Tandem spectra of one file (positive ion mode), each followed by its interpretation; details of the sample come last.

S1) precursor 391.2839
327.2659 999 C23H35O+ (CH2O2 + H2O lost)
373.2726 783 C24H37O3+ (H2O lost)
355.2639 660 C24H35O2+ (2 H2O lost)
328.2707 214
374.2798 175
215.1795 174 C16H23+
337.2514 147 C24H33O+ (3 H2O lost)
356.2662 145
309.2551 132 C23H33+ (CH6O4 lost)
261.1853 95 C17H25O2+
319.2400 94 C24H31+ (H8O4 lost)
201.1649 87
121.1016 74 C9H13+
161.1315 65 C12H17+
Tentative: 12-Ketolithocholic acid (C24H38O4, [M+H]+), CC(CCC(=O)O)C1CCC2C3CCC4CC(O)CCC4(C)C3CC(=O)C12C, or a close isomer. (Steroids and steroid derivatives). Retention 220 s.

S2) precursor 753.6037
359.2942 999 C24H39O2+
360.2979 236
341.2838 121 C24H37O+
135.1169 95 C10H15+
323.2733 68 C24H35+
149.1302 50
177.1634 47 C13H21+
342.2857 42
95.0847 40 C7H11+
195.1404 38
209.1540 38
175.1497 34
163.1479 32
263.2059 32
Ion formula C48H81O6+; adduct and structure open. Class: Steroids and steroid derivatives. Estimated probability 1.00. Retention 315 s.

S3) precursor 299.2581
299.2583 999 C18H35O3+ (precursor)
253.2521 357 C17H33O+ (CH2O2 lost)
141.1270 316 C9H17O+
263.2374 230 C18H31O+ (2 H2O lost)
281.2481 213 C18H33O2+ (H2O lost)
245.2266 190 C18H29+ (3 H2O lost)
97.1009 88 C7H13+
123.1154 81 C9H15+
83.0854 80 C6H11+
179.1418 77
254.2558 76
282.2502 66
111.1164 63 C8H15+
235.2410 57 C17H31+ (CH2O2 + H2O lost)
Ion formula C18H35O3+; adduct and structure open. Class: Fatty Acyls. Estimated probability 1.00. Retention 341 s.

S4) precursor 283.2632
247.2418 999 C18H31+ (2 H2O lost)
265.2520 670 C18H33O+ (H2O lost)
163.1471 221
83.0850 207 C6H11+
177.1626 187
248.2442 186
167.1425 182 C11H19O+
97.0639 178 C6H9O+
95.0848 177 C7H11+
191.1762 175
135.1167 160 C10H15+
195.1753 153
266.2587 133
97.1007 129 C7H13+
Ion formula C18H35O2+; adduct and structure open. Estimated probability 1.00. Retention 330 s.

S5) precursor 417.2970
312.2526 999 C18H34NO3+
145.0607 676 C5H9N2O3+
399.2816 425 C21H39N2O5+ (H2O lost)
106.0492 416 C3H8NO3+
163.0710 406 C5H11N2O4+
381.2737 350 C21H37N2O4+ (2 H2O lost)
237.2209 336 C16H29O+
294.2409 236 C18H32NO2+
400.2888 214
313.2520 164
284.2575 159 C17H34NO2+
271.2141 121
97.1004 107 C7H13+
146.0618 97
Ion C21H41N2O6+, likely [M+H]+ of C21H40N2O6; structure open. Class: Carboxylic acids and derivatives. Estimated probability 0.95. Retention 273 s.
Ranked candidates for C21H40N2O6 [M+H]+: CCCCCCCCCCCCCC(O)CC(=O)NCC(=O)NC(CO)C(=O)O (in silico): 0.20 | CC(C)CCCCCCCCCCC(O)CC(=O)NCC(=O)NC(CO)C(=O)O (in silico): 0.04 | none of these: 0.76

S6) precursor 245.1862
86.0955 999 C5H12N+
245.1870 196 C12H25N2O3+ (precursor)
103.0569 130
129.1034 87
87.0989 68
132.1032 53
216.0374 50
241.7456 50
211.1149 46
85.9229 44
189.1105 43
226.1162 42
178.0331 40
200.0357 40
Ion C12H25N2O3+, likely [M+H]+ of C12H24N2O3; structure open. Class: Carboxylic acids and derivatives. Estimated probability 0.90. Retention 133 s.
Ranked candidates for C12H24N2O3 [M+H]+: Leucylleucine, CC(C)CC(N)C(=O)NC(CC(C)C)C(=O)O: 0.11 | H-Leu-Ile-OH, CCC(C)C(NC(=O)C(N)CC(C)C)C(=O)O: 0.07 | none of these: 0.82

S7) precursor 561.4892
83.0852 999 C6H11+
263.2360 848 C18H31O+
97.0999 827 C7H13+
561.4874 736 C36H65O4+ (precursor)
245.2242 722 C18H29+
81.0686 658 C6H9+
559.3935 637
95.0849 584 C7H11+
147.1155 389 C11H15+
123.1165 344 C9H15+
111.1164 334 C8H15+
264.2401 263
179.1378 256
161.1341 243
Ion formula C36H65O4+; adduct and structure open. Class: Fatty Acyls. Estimated probability 1.00. Retention 390 s.

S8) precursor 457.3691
411.3622 999 C29H47O+ (CH2O2 lost)
231.2131 353
203.1803 333
189.1627 261 C14H21+
191.1803 240
95.0844 217 C7H11+
205.1953 197 C15H25+
412.3659 194
163.1471 191 C12H19+
393.3511 188 C29H45+ (CH2O2 + H2O lost)
107.0886 153
135.1211 151
333.3292 136
105.0676 130
Ion formula C30H49O3+; adduct and structure open. Class: Prenol lipids. Estimated probability 0.98. Retention 377 s.

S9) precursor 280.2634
263.2368 999 C18H31O+ (NH3 lost)
280.2635 993 C18H34NO+ (precursor)
245.2265 555 C18H29+ (H2O + NH3 lost)
81.0693 190 C6H9+
95.0855 164 C7H11+
264.2406 156
246.2316 152
109.0998 135 C8H13+
123.1187 128
179.1779 124 C13H23+
165.1641 113 C12H21+
83.0841 110
133.0985 108
163.1447 106
Ion formula C18H34NO+; adduct and structure open. Estimated probability 0.99. Retention 351 s.

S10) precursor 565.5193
265.2527 999 C18H33O+
247.2425 395 C18H31+
529.5015 230
121.1008 209 C9H13+
83.0846 198 C6H11+
283.2647 163
109.1016 160 C8H13+
81.0684 156
149.1327 144 C11H17+
135.1153 141 C10H15+
125.0953 118 C8H13O+
97.1009 111 C7H13+
195.1759 107
139.1102 104
Ion formula C36H69O4+; adduct and structure open. Class: Fatty Acyls. Estimated probability 1.00. Retention 421 s.

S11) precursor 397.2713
397.2718 999 C24H38NaO3+ (precursor)
283.2635 160 C18H35O2+
148.1224 90
321.1734 43
105.0680 40
255.0341 37
379.3003 33
175.1466 31 C13H19+
350.7246 31
159.1151 30
107.0853 29 C8H11+
349.2349 26
101.0707 24
393.4641 21
Ion formula C24H38NaO3+; adduct and structure open. Another ion of the same compound would help confirm this. Estimated probability 0.98. Retention 322 s.

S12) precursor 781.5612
309.2574 999 C23H33+
391.2837 841 C24H39O4+
373.2738 709 C24H37O3+
355.2657 565
392.2912 327 C24H40O4+•
337.2536 218
245.1553 191
310.2613 181
199.1477 179 C15H19+
213.1630 174 C16H21+
145.0985 139
374.2763 139
338.2565 133
215.1809 125
Ion formula C48H77O8+; adduct and structure open. Class: Steroids and steroid derivatives. Estimated probability 1.00. Retention 236 s.

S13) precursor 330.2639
76.0383 999 C2H6NO2+
312.2534 684 C18H34NO3+ (H2O lost)
219.2086 325 C16H27+
313.2619 322
237.2233 216
97.1015 143 C7H13+
97.0655 129
77.0407 116
111.0961 116
135.1177 109
137.1311 102 C10H17+
83.0712 97
123.1159 95 C9H15+
238.2229 95
Tentative: 3-hydroxyhexadecanoyl glycine (C18H35NO4, [M+H]+), CCCCCCCCCCCCCC(O)CC(=O)NCC(=O)O, or a close isomer. The spectrum does not place double bonds or branches. Compound class: Organic acids and derivatives > Carboxylic acids and derivatives. Retention 301 s.

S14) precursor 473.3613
205.1587 999 C14H21O+
203.1796 476 C15H23+
409.3436 383 C29H45O+ (CH2O2 + H2O lost)
207.1740 346 C14H23O+
189.1635 329 C14H21+
133.1003 265 C10H13+
119.0832 194
177.1642 184 C13H21+
437.3475 174
131.0829 157
187.1437 157
206.1619 152
137.0946 150 C9H13O+
191.1792 147 C14H23+
Ion formula C30H49O4+; adduct and structure open. Class: Prenol lipids. Estimated probability 1.00. Retention 303 s.
Ranked candidates for C30H48O4 [M+H]+: Maslinic acid, CC1(C)CCC2(C(=O)O)CCC3(C)C(=CCC4C5(C)CC(O)C(O)C(C)(C)C5CCC43C)C2C1: 0.26 | Corosolic acid, CC1CCC2(C(=O)O)CCC3(C)C(=CCC4C5(C)CC(O)C(O)C(C)(C)C5CCC43C)C2C1C: 0.05 | Pomolic acid, CC1CCC2(C(=O)O)CCC3(C)C(=CCC4C5(C)CCC(O)C(C)(C)C5CCC43C)C2C1(C)O: 0.05 | none of these: 0.64

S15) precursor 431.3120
326.2697 999 C19H36NO3+
413.2991 706 C22H41N2O5+ (H2O lost)
298.2737 347 C18H36NO2+
429.1635 336
106.0498 332 C3H8NO3+
145.0608 306 C5H9N2O3+
163.0715 249 C5H11N2O4+
395.2896 238 C22H39N2O4+ (2 H2O lost)
251.2368 217 C17H31O+
414.3028 192
327.2722 190
280.2612 181 C18H34NO+
187.0739 93 C12H11O2+
294.1311 91
Ion C22H43N2O6+, likely [M+H]+ of C22H42N2O6; structure open. Class: Carboxylic acids and derivatives. Estimated probability 0.97. Retention 289 s.
Ranked candidates for C22H42N2O6 [M+H]+: N-3-hydroxy-13-methyl-hexadecanoyl glycyl-serine, CC(C)CCCCCCCCCCCC(O)CC(=O)NCC(=O)NC(CO)C(=O)O: 0.30 | CCCCCCCCCCCCCCC(O)CC(=O)NCC(=O)NC(CO)C(=O)O (in silico): 0.06 | CCCC(C)CCCCCCCCCC(O)CC(=O)NCC(=O)NC(CO)C(=O)O: 0.04 | none of these: 0.60

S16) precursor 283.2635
265.2503 999 C18H33O+ (H2O lost)
247.2414 522 C18H31+ (2 H2O lost)
177.1645 293
139.1131 287
153.1292 245
191.1797 205
83.0852 181 C6H11+
283.2615 181 C18H35O2+ (precursor)
107.0844 166 C8H11+
125.0981 163
195.1714 151
88.0748 145
121.1024 139
149.1336 139
Ion formula C18H35O2+; adduct and structure open. May be an in-source fragment. Estimated probability 1.00. Retention 424 s.

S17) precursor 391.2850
355.2640 999 C24H35O2+ (2 H2O lost)
309.2578 678 C23H33+ (CH6O4 lost)
373.2748 499 C24H37O3+ (H2O lost)
337.2531 262 C24H33O+ (3 H2O lost)
356.2686 260
145.1004 220 C11H13+
325.2512 200
310.2603 192
374.2773 150
371.2603 110
353.2462 80
199.1474 78 C15H19+
215.1793 78 C16H23+
326.2576 72
Tentative: 12-Ketolithocholic acid (C24H38O4, [M+H]+), CC(CCC(=O)O)C1CCC2C3CCC4CC(O)CCC4(C)C3CC(=O)C12C, or a close isomer. (Lipids and lipid-like molecules > Steroids and steroid derivatives). Retention 234 s.

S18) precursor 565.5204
265.2528 999 C18H33O+
247.2431 279
97.0999 265 C7H13+
266.2568 231
135.1162 203 C10H15+
153.1277 173 C10H17O+
283.2643 172
529.5050 171
81.0705 170 C6H9+
125.0933 132
83.0831 126
111.1169 119 C8H15+
115.0751 116 C6H11O2+
151.1503 107
Ion formula C36H69O4+; adduct and structure open. Class: Fatty Acyls. Estimated probability 1.00. Retention 420 s.

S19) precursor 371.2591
325.2521 999 C23H33O+ (CH2O2 lost)
145.1013 683 C11H13+
371.2589 661 C24H35O3+ (precursor)
353.2461 479 C24H33O2+ (H2O lost)
147.1202 430
326.2579 325
355.2663 233
146.1021 202
199.1501 179
211.1492 170
79.0540 150 C6H7+
131.0810 146
215.1794 146 C16H23+
161.1326 141 C12H17+
Ion formula C24H35O3+; adduct and structure open. Estimated probability 0.96. Retention 240 s.

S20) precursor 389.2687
371.2586 999 C24H35O3+ (H2O lost)
325.2527 618 C23H33O+ (CH2O2 + H2O lost)
353.2478 293 C24H33O2+ (2 H2O lost)
372.2619 248
326.2554 112
335.2365 86 C24H31O+ (3 H2O lost)
147.1165 75 C11H15+
354.2496 67
145.1018 48
307.2437 40
389.2694 40 C24H37O4+ (precursor)
336.2420 38
213.1623 29
373.2623 25
Ion formula C24H37O4+; adduct and structure open. Class: Steroids and steroid derivatives. Estimated probability 1.00. Retention 241 s.

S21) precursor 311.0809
311.0800 999 C12H15N4O4S+ (precursor)
156.0762 407 C6H10N3O2+
156.0073 206
108.0445 117 C6H6NO+
218.0229 78 C6H8N3O4S+ (C6H7N lost)
245.1024 64 C12H13N4O2+ (H2O2S lost)
92.0507 63
124.0493 42
164.0699 35
173.0602 29
93.0554 29
289.0219 24
292.1080 24
79.0522 23
C12H14N4O4S, [M+H]+: Sulfadimethoxine or an isomer (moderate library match). COc1cc(NS(=O)(=O)c2ccc(N)cc2)nc(OC)n1. Belongs to Benzenoids / Benzene and substituted derivatives. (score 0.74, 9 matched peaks). Retention 173 s.

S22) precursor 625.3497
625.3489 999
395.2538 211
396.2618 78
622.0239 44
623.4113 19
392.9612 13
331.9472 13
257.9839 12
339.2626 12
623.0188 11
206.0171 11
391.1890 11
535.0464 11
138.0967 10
No annotation. Retention 392 s.

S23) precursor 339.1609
339.1609 999 C22H19N4+ (precursor)
222.1028 227 C14H12N3+
195.0898 73 C13H11N2+
167.0719 38 C12H9N+•
168.0796 30 C12H10N+
337.1026 25
223.1082 21
207.0780 17
169.0801 13
221.0976 10
181.0765 8
194.0785 8
206.0714 7
193.0758 6
Ion C22H19N4+, likely [M+H]+ of C22H18N4; structure open. Class: Indoles and derivatives. Estimated probability 0.98. Retention 228 s.
Ranked candidates for C22H18N4 [M+H]+: 2,5-bis(3-indolylmethyl)pyrazine, c1ccc2c(Cc3cnc(Cc4c[nH]c5ccccc45)cn3)c[nH]c2c1: 0.45 | none of these: 0.55

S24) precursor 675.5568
357.2796 999 C24H37O2+
358.2830 418
283.2635 279 C18H35O2+
339.2682 154 C24H35O+
149.1345 102
201.1643 94 C15H21+
265.2513 92 C18H33O+
261.1936 82
147.1141 74
121.0974 71
161.1377 70
175.1504 70
311.2722 68 C23H35+
133.0997 61 C10H13+
Ion formula C42H75O6+; adduct and structure open. Class: Steroids and steroid derivatives. Estimated probability 0.90. Retention 511 s.

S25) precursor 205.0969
188.0711 999 C11H10NO2+ (NH3 lost)
146.0610 420
118.0633 155
132.0789 137
205.0986 135 C11H13N2O2+ (precursor)
189.0730 107
144.0789 93
118.0763 91
147.0595 84
116.0585 46
170.0609 46
179.0966 45
117.0680 43
130.0604 41
Tryptophan, C11H12N2O2, [M+H]+, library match (level 2). SMILES NC(Cc1c[nH]c2ccccc12)C(=O)O The isomer O=C(O)CNCc1c[nH]c2ccccc12 fits about as well. Compound class: Organoheterocyclic compounds / Indoles and derivatives. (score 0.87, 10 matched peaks). Retention 56 s.

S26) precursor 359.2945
359.2951 999 C24H39O2+ (precursor)
95.0861 275 C7H11+
195.1367 215 C12H19O2+
249.1841 209 C16H25O2+
135.1165 194 C10H15+
177.1617 169
341.2832 151 C24H37O+ (H2O lost)
149.1331 147
163.1461 143
263.1997 124 C17H27O2+ (C7H12 lost)
181.1213 117 C11H17O2+
323.2712 111 C24H35+ (2 H2O lost)
223.1694 105 C14H23O2+
121.1001 99 C9H13+
Ion formula C24H39O2+; adduct and structure open. Class: Steroids and steroid derivatives. Estimated probability 1.00. Retention 307 s.

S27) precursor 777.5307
371.2583 999 C24H35O3+
389.2685 504 C24H37O4+
325.2523 462 C23H33O+
372.2610 231
353.2475 199 C24H33O2+
147.1168 154 C11H15+
390.2712 128
335.2359 93 C24H31O+
326.2555 68
307.2437 63
354.2533 58
145.1017 50 C11H13+
199.1476 49 C15H19+
165.1278 44 C11H17O+
Ion formula C48H73O8+; adduct and structure open. Class: Steroids and steroid derivatives. Estimated probability 1.00. Retention 240 s.

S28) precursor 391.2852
355.2634 999 C24H35O2+ (2 H2O lost)
373.2743 914 C24H37O3+ (H2O lost)
327.2690 685 C23H35O+ (CH2O2 + H2O lost)
337.2532 340 C24H33O+ (3 H2O lost)
356.2669 261
309.2577 209 C23H33+ (CH6O4 lost)
374.2767 180
215.1795 140 C16H23+
391.2831 127 C24H39O4+ (precursor)
328.2721 125
147.1159 79 C11H15+
161.1317 79 C12H17+
145.1002 73 C11H13+
213.1626 68 C16H21+
C24H38O4, [M+H]+: 12-Ketolithocholic acid or an isomer (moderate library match). CC(CCC(=O)O)C1CCC2C3CCC4CC(O)CCC4(C)C3CC(=O)C12C. Compound class: Steroids and steroid derivatives. Retention 225 s.

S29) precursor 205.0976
188.0705 999 C11H10NO2+ (NH3 lost)
146.0600 370 C9H8NO+ (C2H5NO lost)
118.0644 124 C8H8N+ (C3H5NO2 lost)
189.0725 118
144.0808 86 C10H10N+ (CH3NO2 lost)
115.0571 42
142.0667 39
120.0805 36
156.0278 34
143.0747 26
159.0916 25 C10H11N2+ (CH2O2 lost)
195.1266 25
151.0763 23
162.0962 23
[M+H]+ of Tryptophan (C11H12N2O2); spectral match. NC(Cc1c[nH]c2ccccc12)C(=O)O The isomer O=C(O)CNCc1c[nH]c2ccccc12 fits about as well. (Indoles and derivatives). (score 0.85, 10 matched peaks). Retention 50 s.

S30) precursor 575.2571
440.2247 999
250.1026 442 C17H13FN+
575.2598 406 C33H36FN2O6+ (precursor)
441.2296 240
276.1187 156 C19H15FN+
292.1518 114 C16H22NO4+
262.1014 106 C18H13FN+
466.2001 101
422.2137 73
249.0932 68
238.1029 66 C16H13FN+
277.1227 59
442.2258 57
264.1180 48 C18H15FN+
para-Hydroxyatorvastatin, CC(C)c1c(C(=O)Nc2ccc(O)cc2)c(-c2ccccc2)c(-c2ccc(F)cc2)n1CCC(O)CC(O)CC(=O)O or a close isomer (C33H35FN2O6, [M+H]+). Class: Pyrroles. Estimated probability 0.94. Retention 199 s.
Ranked candidates for C33H35FN2O6 [M+H]+: para-Hydroxyatorvastatin, CC(C)c1c(C(=O)Nc2ccc(O)cc2)c(-c2ccccc2)c(-c2ccc(F)cc2)n1CCC(O)CC(O)CC(=O)O: 0.48 | ortho-Hydroxyatorvastatin, CC(C)c1c(C(=O)Nc2ccccc2O)c(-c2ccccc2)c(-c2ccc(F)cc2)n1CCC(O)CC(O)CC(=O)O: 0.12 | none of these: 0.40

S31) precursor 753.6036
359.2953 999 C24H39O2+
360.2985 284
341.2864 144
135.1173 77 C10H15+
249.1860 76
149.1316 74 C11H17+
323.2731 74 C24H35+
163.1472 73 C12H19+
263.1988 68 C17H27O2+
195.1364 55 C12H19O2+
342.2881 54
177.1631 43 C13H21+
237.1852 37
95.0849 36
Ion formula C48H81O6+; adduct and structure open. Class: Steroids and steroid derivatives. Estimated probability 1.00. Retention 313 s.

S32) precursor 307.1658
164.0705 999 C9H10NO2+
182.0819 384
138.0918 332 C8H12NO+
291.1715 320
136.0745 275 C8H10NO+
307.1676 148 C16H23N2O4+ (precursor)
165.0750 135
170.0810 117 C8H12NO3+
289.1566 109
152.0677 100
166.0856 91 C9H12NO2+
126.0909 84 C7H12NO+
184.0933 63
292.1736 42
Ion formula C16H23N2O4+; adduct and structure open. Estimated probability 0.99. Retention 158 s.

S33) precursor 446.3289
428.3168 999 C27H42NO3+ (H2O lost)
128.0701 248 C6H10NO2+
429.3225 244
430.3406 101
271.2059 62 C19H27O+
213.1639 61 C16H21+
161.1361 49
82.0654 39
157.0993 37
95.0904 35
430.3090 35
123.0829 27
161.0991 25
269.0384 25
Ion formula C27H44NO4+; adduct and structure open. Class: Steroids and steroid derivatives. Estimated probability 1.00. Retention 178 s.

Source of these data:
Source: Homo sapiens
MS platform: maXis
Material: feces
Extract: methanol-water (1:1)
Clinical group: healthy
Method: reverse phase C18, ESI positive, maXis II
Data set: twin study
Keywords: fecal, NAFLD, twins
Accession: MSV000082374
